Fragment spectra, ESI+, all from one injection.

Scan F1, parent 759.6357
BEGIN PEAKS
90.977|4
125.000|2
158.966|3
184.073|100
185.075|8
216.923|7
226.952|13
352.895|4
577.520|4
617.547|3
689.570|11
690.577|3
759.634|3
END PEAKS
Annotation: Level 3: SM 38:1;O2 | C43H87N2O6P | [M+H]+. RT 789 s.

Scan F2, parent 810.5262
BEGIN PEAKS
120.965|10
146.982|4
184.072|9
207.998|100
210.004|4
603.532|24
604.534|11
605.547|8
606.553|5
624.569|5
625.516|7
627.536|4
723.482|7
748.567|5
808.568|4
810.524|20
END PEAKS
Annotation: C42H78NNaO10P+; most likely C42H78NO10P as [M+Na]+. No structure assigned. (p = 0.97). RT 792 s.
Fragment ions: 207.998: C3H8NNaO6P+; 605.547: C37H74NaO4+; 624.569: C40H75NNaO2+; 627.536: C41H71O4+; 810.524: C42H78NNaO10P+ (precursor)

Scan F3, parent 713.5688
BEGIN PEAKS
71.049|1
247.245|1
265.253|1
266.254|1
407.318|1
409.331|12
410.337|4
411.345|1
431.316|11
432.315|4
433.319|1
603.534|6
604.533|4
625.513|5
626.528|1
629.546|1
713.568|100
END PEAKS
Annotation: C43H78NaO6+; most likely C43H78O6 as [M+Na]+. No structure assigned. Class: Glycerolipids. (p = 0.98). RT 693 s.
Fragment ions: 71.049: C4H7O+; 265.253: C18H33O+; 411.345: C23H48NaO4+; 431.316: C27H43O4+; 626.528: C41H70O4+•; 629.546: C39H74NaO4+ (loss of C4H4O2); 713.568: C43H78NaO6+ (precursor)

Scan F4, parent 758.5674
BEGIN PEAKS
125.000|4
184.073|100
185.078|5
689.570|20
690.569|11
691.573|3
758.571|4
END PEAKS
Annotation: [M+H]+ of PC 34:2, C42H80NO8P (rule-based lipid annotation). RT 787 s.
Fragment ions: 125.000: C2H6O4P+; 758.571: C42H81NO8P+ (precursor)

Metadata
MS platform: maXis
This injection: method: C18 reverse phase, positive ESI, maXis Impact; run type: blank
Data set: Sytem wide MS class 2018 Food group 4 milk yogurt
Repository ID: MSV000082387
